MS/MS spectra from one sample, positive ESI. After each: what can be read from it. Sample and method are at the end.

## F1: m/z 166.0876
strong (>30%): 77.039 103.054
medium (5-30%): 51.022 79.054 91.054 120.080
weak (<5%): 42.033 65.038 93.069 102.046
[M+H]+ of Phenylalanine (C9H11NO2); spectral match. NC(Cc1ccccc1)C(=O)O Stereochemistry is not determined. RT 1.5 min.
Assigned peaks: m/z 42.033 C2H4N+; m/z 51.022 C4H3+; m/z 65.038 C5H5+; m/z 77.039 C6H5+ phenyl; m/z 79.054 C6H7+ from *c1ccccc1; m/z 91.054 C7H7+ benzyl/tropylium; m/z 93.069 C7H9+ from *Cc1ccccc1; m/z 103.054 C8H7+ (CH5NO2 lost); m/z 120.080 C8H10N+ phenylalanine immonium

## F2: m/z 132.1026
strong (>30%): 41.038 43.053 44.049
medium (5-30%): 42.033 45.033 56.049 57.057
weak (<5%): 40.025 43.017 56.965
Composition C6H14NO2+; not identified further. Class: Carboxylic acids and derivatives. RT 1.4 min.
Assigned peaks: m/z 41.038 C3H5+ (C3H9NO2 lost); m/z 42.033 C2H4N+ (C4H10O2 lost); m/z 43.053 C3H7+ (C3H7NO2 lost); m/z 44.049 C2H6N+ (C4H8O2 lost); m/z 45.033 C2H5O+ (C4H9NO lost); m/z 56.049 C3H6N+ (C3H8O2 lost)

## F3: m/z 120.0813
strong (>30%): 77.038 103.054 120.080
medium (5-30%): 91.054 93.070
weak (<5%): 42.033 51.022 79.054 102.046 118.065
Composition C8H10N+; not identified further. RT 1.6 min.
Assigned peaks: m/z 77.038 C6H5+ (C2H5N lost); m/z 91.054 C7H7+ (CH3N lost); m/z 93.070 C7H9+ (HCN lost); m/z 103.054 C8H7+ (NH3 lost); m/z 120.080 C8H10N+ (precursor)

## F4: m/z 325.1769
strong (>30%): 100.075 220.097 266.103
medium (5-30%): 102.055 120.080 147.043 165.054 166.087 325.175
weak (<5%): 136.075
Ion C16H25N2O5+, likely [M]+ of C16H25N2O5; structure open. RT 1.5 min.
Ranked candidates for C16H25N2O5 [M]+: C[N+](C)(C)CC(O)CC(=O)NC(Cc1ccc(O)cc1)C(=O)O (in silico), p=22%; something else, p=78%
Assigned peaks: m/z 100.075 C5H10NO+; m/z 102.055 C4H8NO2+; m/z 120.080 C8H10N+; m/z 147.043 C9H7O2+; m/z 165.054 C9H9O3+; m/z 166.087 C9H12NO2+; m/z 220.097 C12H14NO3+; m/z 266.103 C13H16NO5+ (C3H9N lost); m/z 325.175 C16H25N2O5+ (precursor)

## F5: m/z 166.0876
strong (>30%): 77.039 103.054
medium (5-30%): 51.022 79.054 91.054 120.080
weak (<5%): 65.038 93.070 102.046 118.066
Neutral formula C9H11NO2 ([M+H]+); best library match Phenylalanine, SMILES NC(Cc1ccccc1)C(=O)O. RT 1.6 min.
Assigned peaks: m/z 51.022 C4H3+; m/z 65.038 C5H5+; m/z 77.039 C6H5+ phenyl; m/z 79.054 C6H7+ from *c1ccccc1; m/z 91.054 C7H7+ benzyl/tropylium; m/z 93.070 C7H9+ from *Cc1ccccc1; m/z 103.054 C8H7+ (CH5NO2 lost); m/z 118.066 C8H8N+ (CH4O2 lost); m/z 120.080 C8H10N+ phenylalanine immonium

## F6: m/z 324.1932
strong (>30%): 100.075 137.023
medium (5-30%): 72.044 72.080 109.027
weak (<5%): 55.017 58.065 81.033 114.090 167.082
Ion C16H26N3O4+, likely [M+H]+ of C16H25N3O4; structure open. RT 1.4 min.
Assigned peaks: m/z 58.065 C3H8N+; m/z 72.044 C3H6NO+; m/z 72.080 C4H10N+; m/z 100.075 C5H10NO+; m/z 109.027 C6H5O2+; m/z 137.023 C7H5O3+

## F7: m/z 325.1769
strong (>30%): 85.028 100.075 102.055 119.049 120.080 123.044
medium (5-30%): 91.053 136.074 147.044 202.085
Composition C16H25N2O5+; not identified further. RT 1.6 min.
Ranked candidates for C16H25N2O5 [M]+: C[N+](C)(C)CC(O)CC(=O)NC(Cc1ccc(O)cc1)C(=O)O (in silico), p=22%; something else, p=78%
Assigned peaks: m/z 85.028 C4H5O2+; m/z 91.053 C7H7+; m/z 100.075 C5H10NO+; m/z 102.055 C4H8NO2+; m/z 119.049 C8H7O+; m/z 120.080 C8H10N+; m/z 123.044 C7H7O2+; m/z 136.074 C8H10NO+; m/z 147.044 C9H7O2+

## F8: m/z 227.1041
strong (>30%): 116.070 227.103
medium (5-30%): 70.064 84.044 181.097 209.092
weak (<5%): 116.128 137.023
[M+H]+, C10H14N2O4, O=C1CCC(C(=O)N2CCCC2C(=O)O)N1, PyroGlu-Pro [level 2]. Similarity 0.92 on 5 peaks. RT 1.7 min.
Assigned peaks: m/z 70.064 C4H8N+ pyrrolinium (proline/pyrrolidine immonium); m/z 84.044 C4H6NO+ from *C1CCC(=O)N1; m/z 116.070 C5H10NO2+; m/z 181.097 C9H13N2O2+ (CH2O2 lost); m/z 209.092 C10H13N2O3+ (H2O lost); m/z 227.103 C10H15N2O4+ (precursor)

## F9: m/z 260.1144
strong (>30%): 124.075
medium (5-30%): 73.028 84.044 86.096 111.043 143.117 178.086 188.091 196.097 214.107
Composition C11H18NO6+; not identified further. RT 1.5 min.
Assigned peaks: m/z 73.028 C3H5O2+; m/z 84.044 C4H6NO+; m/z 86.096 C5H12N+; m/z 111.043 C6H7O2+; m/z 124.075 C7H10NO+; m/z 178.086 C10H12NO2+ (CH6O4 lost); m/z 188.091 C8H14NO4+ (C3H4O2 lost); m/z 196.097 C10H14NO3+ (CH2O2 + H2O lost); m/z 214.107 C10H16NO4+ (CH2O2 lost)

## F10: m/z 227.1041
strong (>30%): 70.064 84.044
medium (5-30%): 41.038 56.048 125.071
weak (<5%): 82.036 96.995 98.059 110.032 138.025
Ion C10H15N2O4+, likely [M+H]+ of C10H14N2O4; structure open. RT 1.7 min.
Ranked candidates for C10H14N2O4 [M+H]+: Cyclo(Pro-Glu), O=C(O)CCC1NC(=O)C2CCCN2C1=O, p=42%; something else, p=58%
Assigned peaks: m/z 41.038 C3H5+; m/z 56.048 C3H6N+; m/z 70.064 C4H8N+; m/z 84.044 C4H6NO+; m/z 125.071 C6H9N2O+

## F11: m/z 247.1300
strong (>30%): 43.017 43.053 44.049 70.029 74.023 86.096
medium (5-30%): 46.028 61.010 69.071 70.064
Ion C10H19N2O5+, likely [M+H]+ of C10H18N2O5; structure open. RT 1.7 min.
Ranked candidates for C10H18N2O5 [M+H]+: beta-Aspartylleucine, CC(C)CC(NC(=O)CC(N)C(=O)O)C(=O)O, p=38%; Leu-Asp, CC(C)CC(N)C(=O)NC(CC(=O)O)C(=O)O, p=4%; something else, p=58%
Assigned peaks: m/z 43.017 C2H3O+; m/z 43.053 C3H7+; m/z 44.049 C2H6N+; m/z 46.028 CH4NO+; m/z 70.029 C3H4NO+; m/z 70.064 C4H8N+; m/z 74.023 C2H4NO2+; m/z 86.096 C5H12N+

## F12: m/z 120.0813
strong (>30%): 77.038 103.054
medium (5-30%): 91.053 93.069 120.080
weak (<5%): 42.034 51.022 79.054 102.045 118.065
Composition C8H10N+; not identified further. RT 1.5 min.
Assigned peaks: m/z 77.038 C6H5+ (C2H5N lost); m/z 91.053 C7H7+ (CH3N lost); m/z 93.069 C7H9+ (HCN lost); m/z 103.054 C8H7+ (NH3 lost); m/z 120.080 C8H10N+ (precursor)

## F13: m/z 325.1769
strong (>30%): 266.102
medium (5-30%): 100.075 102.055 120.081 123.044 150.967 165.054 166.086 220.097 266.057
Ion C16H25N2O5+, likely [M]+ of C16H25N2O5; structure open. Class: Carboxylic acids and derivatives. RT 1.6 min.
Ranked candidates for C16H25N2O5 [M]+: C[N+](C)(C)CC(O)CC(=O)NC(Cc1ccc(O)cc1)C(=O)O (in silico), p=22%; something else, p=78%
Assigned peaks: m/z 100.075 C5H10NO+; m/z 102.055 C4H8NO2+; m/z 120.081 C8H10N+; m/z 123.044 C7H7O2+; m/z 165.054 C9H9O3+; m/z 166.086 C9H12NO2+; m/z 220.097 C12H14NO3+; m/z 266.102 C13H16NO5+ (C3H9N lost)

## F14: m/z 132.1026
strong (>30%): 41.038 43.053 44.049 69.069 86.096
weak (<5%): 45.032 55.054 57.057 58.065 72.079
Formula C6H13NO2, ion [M+H]+. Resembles Leucine (CC(C)CC(N)C(=O)O) but not peak for peak; possibly an isomer. The isomer Norleucine (CCCCC(N)C(=O)O) fits about as well. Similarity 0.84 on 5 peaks. RT 1.4 min.
Assigned peaks: m/z 41.038 C3H5+ (C3H9NO2 lost); m/z 43.053 C3H7+ (C3H7NO2 lost); m/z 44.049 C2H6N+ (C4H8O2 lost); m/z 69.069 C5H9+ (CH5NO2 lost); m/z 86.096 C5H12N+ (CH2O2 lost)

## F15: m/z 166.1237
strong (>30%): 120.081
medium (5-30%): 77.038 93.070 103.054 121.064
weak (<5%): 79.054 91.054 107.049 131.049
Composition C10H16NO+; not identified further. RT 1.5 min.
Assigned peaks: m/z 77.038 C6H5+ (C4H11NO lost); m/z 91.054 C7H7+ (C3H9NO lost); m/z 93.070 C7H9+ (C3H7NO lost); m/z 103.054 C8H7+ (C2H9NO lost); m/z 120.081 C8H10N+ (C2H6O lost); m/z 121.064 C8H9O+ (C2H7N lost)

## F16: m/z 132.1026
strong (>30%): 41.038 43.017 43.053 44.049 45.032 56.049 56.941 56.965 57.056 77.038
Ion C6H14NO2+, likely [M+H]+ of C6H13NO2; structure open. Class: Carboxylic acids and derivatives. RT 1.5 min.
Ranked candidates for C6H13NO2 [M+H]+: Leucine, CC(C)CC(N)C(=O)O, p=38%; Isoleucine, CCC(C)C(N)C(=O)O, p=20%; something else, p=42%
Assigned peaks: m/z 41.038 C3H5+ (C3H9NO2 lost); m/z 43.017 C2H3O+ (C4H11NO lost); m/z 43.053 C3H7+ (C3H7NO2 lost); m/z 44.049 C2H6N+ (C4H8O2 lost); m/z 45.032 C2H5O+ (C4H9NO lost); m/z 56.049 C3H6N+ (C3H8O2 lost)

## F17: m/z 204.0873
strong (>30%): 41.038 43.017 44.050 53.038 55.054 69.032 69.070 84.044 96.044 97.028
Composition C8H14NO5+; not identified further. RT 1.5 min.
Ranked candidates for C8H15NO6 [M+H-H2O]+: N-acetylglucosamine, CC(=O)NC1C(O)OC(CO)C(O)C1O, p=30%; something else, p=70%
Assigned peaks: m/z 41.038 C3H5+; m/z 43.017 C2H3O+; m/z 44.050 C2H6N+; m/z 53.038 C4H5+; m/z 55.054 C4H7+; m/z 69.032 C4H5O+; m/z 69.070 C5H9+; m/z 84.044 C4H6NO+; m/z 96.044 C5H6NO+; m/z 97.028 C5H5O2+

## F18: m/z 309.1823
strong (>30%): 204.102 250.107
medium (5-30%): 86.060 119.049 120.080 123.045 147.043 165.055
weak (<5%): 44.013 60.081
Ion C16H25N2O4+, likely [M]+ of C16H25N2O4; structure open. RT 1.6 min.
Ranked candidates for C16H25N2O4 [M]+: C[N+](C)(C)CCCC(=O)NC(Cc1ccc(O)cc1)C(=O)O (in silico), p=23%; something else, p=77%
Assigned peaks: m/z 60.081 C3H10N+; m/z 86.060 C4H8NO+; m/z 119.049 C8H7O+; m/z 120.080 C8H10N+; m/z 123.045 C7H7O2+; m/z 147.043 C9H7O2+; m/z 165.055 C9H9O3+; m/z 204.102 C12H14NO2+; m/z 250.107 C13H16NO4+ (C3H9N lost)

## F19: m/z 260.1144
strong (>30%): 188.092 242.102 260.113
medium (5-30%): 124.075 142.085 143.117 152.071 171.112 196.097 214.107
Best ion formula, uncertain: C11H18NO6+. RT 1.5 min.
Assigned peaks: m/z 124.075 C7H10NO+; m/z 142.085 C7H12NO2+; m/z 152.071 C8H10NO2+; m/z 188.092 C8H14NO4+ (C3H4O2 lost); m/z 196.097 C10H14NO3+ (CH2O2 + H2O lost); m/z 214.107 C10H16NO4+ (CH2O2 lost); m/z 242.102 C11H16NO5+ (H2O lost); m/z 260.113 C11H18NO6+ (precursor)

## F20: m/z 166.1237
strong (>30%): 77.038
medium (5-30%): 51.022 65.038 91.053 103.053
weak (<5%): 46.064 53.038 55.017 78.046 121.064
Composition C10H16NO+; not identified further. Class: Benzene and substituted derivatives. RT 1.4 min.
Assigned peaks: m/z 51.022 C4H3+; m/z 65.038 C5H5+; m/z 77.038 C6H5+ (C4H11NO lost); m/z 91.053 C7H7+ (C3H9NO lost); m/z 103.053 C8H7+ (C2H9NO lost)

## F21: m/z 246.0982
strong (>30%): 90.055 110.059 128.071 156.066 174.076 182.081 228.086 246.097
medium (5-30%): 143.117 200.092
Ion C10H16NO6+, likely [M+H]+ of C10H15NO6; structure open. Class: Carboxylic acids and derivatives. RT 1.5 min.
Assigned peaks: m/z 90.055 C3H8NO2+; m/z 110.059 C6H8NO+; m/z 128.071 C6H10NO2+; m/z 156.066 C7H10NO3+ (C3H6O3 lost); m/z 174.076 C7H12NO4+ (C3H4O2 lost); m/z 182.081 C9H12NO3+ (CH2O2 + H2O lost); m/z 200.092 C9H14NO4+ (CH2O2 lost); m/z 228.086 C10H14NO5+ (H2O lost); m/z 246.097 C10H16NO6+ (precursor)

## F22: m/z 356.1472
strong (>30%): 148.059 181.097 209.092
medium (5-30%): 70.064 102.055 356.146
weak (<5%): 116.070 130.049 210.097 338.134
Ion C15H22N3O7+, likely [M+H]+ of C15H21N3O7; structure open. RT 1.6 min.
Ranked candidates for C15H21N3O7 [M+H]+: O=C(O)CCC(NC(=O)C1CCCN1C(=O)C1CCC(=O)N1)C(=O)O (in silico), p=12%; something else, p=88%
Assigned peaks: m/z 70.064 C4H8N+; m/z 102.055 C4H8NO2+; m/z 130.049 C5H8NO3+; m/z 148.059 C5H10NO4+; m/z 181.097 C9H13N2O2+; m/z 209.092 C10H13N2O3+; m/z 338.134 C15H20N3O6+ (H2O lost); m/z 356.146 C15H22N3O7+ (precursor)

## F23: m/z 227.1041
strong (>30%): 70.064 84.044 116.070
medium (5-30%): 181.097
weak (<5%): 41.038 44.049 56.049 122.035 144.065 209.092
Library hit: PyroGlu-Pro; C10H14N2O4; [M+H]+; O=C1CCC(C(=O)N2CCCC2C(=O)O)N1. Regioisomers cannot be ruled out by MS2. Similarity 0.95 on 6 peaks. RT 1.7 min.
Assigned peaks: m/z 56.049 C3H6N+; m/z 70.064 C4H8N+ pyrrolinium (proline/pyrrolidine immonium); m/z 84.044 C4H6NO+ from *C1CCC(=O)N1; m/z 116.070 C5H10NO2+; m/z 181.097 C9H13N2O2+ (CH2O2 lost); m/z 209.092 C10H13N2O3+ (H2O lost)

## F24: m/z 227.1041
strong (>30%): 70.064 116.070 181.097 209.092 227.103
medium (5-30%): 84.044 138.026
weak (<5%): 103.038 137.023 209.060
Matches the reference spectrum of PyroGlu-Pro. Formula C10H14N2O4, ion [M+H]+, structure OC(=O)C1CCCN1C(=O)C1CCC(=O)N1. Isomers are not excluded. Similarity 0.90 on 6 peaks. RT 1.7 min.
Assigned peaks: m/z 70.064 C4H8N+ pyrrolinium (proline/pyrrolidine immonium); m/z 84.044 C4H6NO+ from *C1CCC(=O)N1; m/z 116.070 C5H10NO2+; m/z 181.097 C9H13N2O2+ (CH2O2 lost); m/z 209.092 C10H13N2O3+ (H2O lost); m/z 227.103 C10H15N2O4+ (precursor)

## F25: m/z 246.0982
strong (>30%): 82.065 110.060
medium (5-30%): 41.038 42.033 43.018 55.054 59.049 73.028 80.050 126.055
Ion C10H16NO6+, likely [M+H]+ of C10H15NO6; structure open. RT 1.5 min.
Assigned peaks: m/z 41.038 C3H5+; m/z 42.033 C2H4N+; m/z 43.018 C2H3O+; m/z 55.054 C4H7+; m/z 59.049 C3H7O+; m/z 73.028 C3H5O2+; m/z 80.050 C5H6N+; m/z 82.065 C5H8N+; m/z 110.060 C6H8NO+; m/z 126.055 C6H8NO2+

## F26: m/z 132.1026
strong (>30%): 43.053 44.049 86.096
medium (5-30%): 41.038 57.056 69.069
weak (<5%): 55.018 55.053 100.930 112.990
Composition C6H14NO2+; not identified further. Class: Carboxylic acids and derivatives. RT 1.4 min.
Assigned peaks: m/z 41.038 C3H5+ (C3H9NO2 lost); m/z 43.053 C3H7+ (C3H7NO2 lost); m/z 44.049 C2H6N+ (C4H8O2 lost); m/z 69.069 C5H9+ (CH5NO2 lost); m/z 86.096 C5H12N+ (CH2O2 lost)

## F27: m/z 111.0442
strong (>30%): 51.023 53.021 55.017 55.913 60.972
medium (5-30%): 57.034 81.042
Ion C6H7O2+, likely [M+H]+ of C6H6O2; structure open. RT 1.4 min.
Ranked candidates for C6H6O2 [M+H]+: 2-Acetylfuran, CC(=O)c1ccco1, p=46%; cyclohex-3-en-5-yne-1,3-diol, OC1=CC#CC(O)C1, p=5%; 7-oxabicyclo[4.1.0]hepta-2,4-dien-2-ol, OC1=CC=CC2OC12, p=5%; something else, p=44%
Assigned peaks: m/z 51.023 C4H3+ (C2H4O2 lost); m/z 55.017 C3H3O+ (C3H4O lost); m/z 57.034 C3H5O+ (C3H2O lost)

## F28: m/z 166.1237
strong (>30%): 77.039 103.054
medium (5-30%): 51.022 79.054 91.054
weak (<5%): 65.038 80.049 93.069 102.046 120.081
Composition C10H16NO+; not identified further. RT 1.5 min.
Assigned peaks: m/z 51.022 C4H3+; m/z 77.039 C6H5+ (C4H11NO lost); m/z 79.054 C6H7+ (C4H9NO lost); m/z 91.054 C7H7+ (C3H9NO lost); m/z 93.069 C7H9+ (C3H7NO lost); m/z 103.054 C8H7+ (C2H9NO lost); m/z 120.081 C8H10N+ (C2H6O lost)

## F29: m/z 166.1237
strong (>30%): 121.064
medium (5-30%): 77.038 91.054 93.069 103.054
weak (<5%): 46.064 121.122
Composition C10H16NO+; not identified further. RT 1.5 min.
Assigned peaks: m/z 77.038 C6H5+ (C4H11NO lost); m/z 91.054 C7H7+ (C3H9NO lost); m/z 93.069 C7H9+ (C3H7NO lost); m/z 103.054 C8H7+ (C2H9NO lost); m/z 121.064 C8H9O+ (C2H7N lost)

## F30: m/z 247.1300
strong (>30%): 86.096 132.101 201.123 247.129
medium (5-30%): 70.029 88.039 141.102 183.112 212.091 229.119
Ion C10H19N2O5+, likely [M+H]+ of C10H18N2O5; structure open. RT 1.7 min.
Ranked candidates for C10H18N2O5 [M+H]+: beta-Aspartylleucine, CC(C)CC(NC(=O)CC(N)C(=O)O)C(=O)O, p=43%; Asp-Ile, CCC(C)C(NC(=O)C(N)CC(=O)O)C(=O)O, p=3%; something else, p=54%
Assigned peaks: m/z 70.029 C3H4NO+; m/z 86.096 C5H12N+; m/z 88.039 C3H6NO2+; m/z 132.101 C6H14NO2+; m/z 141.102 C7H13N2O+; m/z 183.112 C9H15N2O2+ (CH2O2 + H2O lost); m/z 201.123 C9H17N2O3+ (CH2O2 lost); m/z 212.091 C10H14NO4+ (H2O + NH3 lost); m/z 229.119 C10H17N2O4+ (H2O lost); m/z 247.129 C10H19N2O5+ (precursor)

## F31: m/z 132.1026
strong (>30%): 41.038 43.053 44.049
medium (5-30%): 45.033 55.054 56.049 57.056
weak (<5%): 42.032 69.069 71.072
Ion C6H14NO2+, likely [M+H]+ of C6H13NO2; structure open. RT 1.4 min.
Ranked candidates for C6H13NO2 [M+H]+: Leucine, CC(C)CC(N)C(=O)O, p=40%; Isoleucine, CCC(C)C(N)C(=O)O, p=20%; something else, p=40%
Assigned peaks: m/z 41.038 C3H5+ (C3H9NO2 lost); m/z 43.053 C3H7+ (C3H7NO2 lost); m/z 44.049 C2H6N+ (C4H8O2 lost); m/z 45.033 C2H5O+ (C4H9NO lost); m/z 55.054 C4H7+ (C2H7NO2 lost); m/z 56.049 C3H6N+ (C3H8O2 lost)

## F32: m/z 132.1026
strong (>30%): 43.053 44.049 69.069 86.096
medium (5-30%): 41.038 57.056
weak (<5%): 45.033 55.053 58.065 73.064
Composition C6H14NO2+; not identified further. RT 1.4 min.
Assigned peaks: m/z 41.038 C3H5+ (C3H9NO2 lost); m/z 43.053 C3H7+ (C3H7NO2 lost); m/z 44.049 C2H6N+ (C4H8O2 lost); m/z 58.065 C3H8N+ (C3H6O2 lost); m/z 69.069 C5H9+ (CH5NO2 lost); m/z 86.096 C5H12N+ (CH2O2 lost)

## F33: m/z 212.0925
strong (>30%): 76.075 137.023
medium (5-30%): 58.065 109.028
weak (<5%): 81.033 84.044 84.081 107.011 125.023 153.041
Composition C10H14NO4+; not identified further. RT 1.6 min.
Assigned peaks: m/z 58.065 C3H8N+; m/z 76.075 C3H10NO+; m/z 81.033 C5H5O+; m/z 109.028 C6H5O2+; m/z 137.023 C7H5O3+ (C3H9NO lost)

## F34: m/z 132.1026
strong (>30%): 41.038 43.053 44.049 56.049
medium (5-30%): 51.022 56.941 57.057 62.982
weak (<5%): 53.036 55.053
C6H13NO2, [M+H]+: Leucine or an isomer (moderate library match). CC(C)CC(N)C(=O)O The isomer Norleucine (CCCCC(N)C(=O)O) fits about as well. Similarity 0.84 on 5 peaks. RT 1.4 min.
Assigned peaks: m/z 41.038 C3H5+ (C3H9NO2 lost); m/z 43.053 C3H7+ (C3H7NO2 lost); m/z 44.049 C2H6N+ (C4H8O2 lost); m/z 55.053 C4H7+ (C2H7NO2 lost)

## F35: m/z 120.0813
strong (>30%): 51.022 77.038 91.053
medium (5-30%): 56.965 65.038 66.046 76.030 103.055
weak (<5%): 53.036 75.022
Composition C8H10N+; not identified further. RT 1.7 min.
Assigned peaks: m/z 51.022 C4H3+ (C4H7N lost); m/z 65.038 C5H5+ (C3H5N lost); m/z 77.038 C6H5+ (C2H5N lost); m/z 91.053 C7H7+ (CH3N lost); m/z 103.055 C8H7+ (NH3 lost)

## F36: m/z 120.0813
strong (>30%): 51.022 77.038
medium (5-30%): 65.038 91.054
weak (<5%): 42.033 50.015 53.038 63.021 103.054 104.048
Composition C8H10N+; not identified further. RT 1.6 min.
Assigned peaks: m/z 51.022 C4H3+ (C4H7N lost); m/z 65.038 C5H5+ (C3H5N lost); m/z 77.038 C6H5+ (C2H5N lost); m/z 91.054 C7H7+ (CH3N lost)

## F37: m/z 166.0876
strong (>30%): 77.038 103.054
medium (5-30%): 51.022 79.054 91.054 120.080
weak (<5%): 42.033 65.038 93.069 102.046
Putatively Phenylalanine (C9H11NO2, [M+H]+): NC(Cc1ccccc1)C(=O)O. RT 1.5 min.
Assigned peaks: m/z 42.033 C2H4N+; m/z 51.022 C4H3+; m/z 65.038 C5H5+; m/z 77.038 C6H5+ phenyl; m/z 79.054 C6H7+ from *c1ccccc1; m/z 91.054 C7H7+ benzyl/tropylium; m/z 93.069 C7H9+ from *Cc1ccccc1; m/z 103.054 C8H7+ (CH5NO2 lost); m/z 120.080 C8H10N+ phenylalanine immonium

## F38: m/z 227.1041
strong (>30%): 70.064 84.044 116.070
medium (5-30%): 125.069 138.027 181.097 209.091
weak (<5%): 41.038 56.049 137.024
C10H14N2O4, seen as [M+H]+. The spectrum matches PyroGlu-Pro, O=C1CCC(C(=O)N2CCCC2C(=O)O)N1 (MSI level 2). Stereochemistry is not determined. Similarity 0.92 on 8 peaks. RT 1.7 min.
Assigned peaks: m/z 56.049 C3H6N+; m/z 70.064 C4H8N+ pyrrolinium (proline/pyrrolidine immonium); m/z 84.044 C4H6NO+ from *C1CCC(=O)N1; m/z 116.070 C5H10NO2+; m/z 125.069 C6H9N2O+; m/z 181.097 C9H13N2O2+ (CH2O2 lost); m/z 209.091 C10H13N2O3+ (H2O lost)

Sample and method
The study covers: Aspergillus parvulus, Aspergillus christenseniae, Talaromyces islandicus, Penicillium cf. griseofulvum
MS platform: 6545 Q-TOF LC/MS
Dataset: Production of fungal quinones - problems and prospects MS data
Tags: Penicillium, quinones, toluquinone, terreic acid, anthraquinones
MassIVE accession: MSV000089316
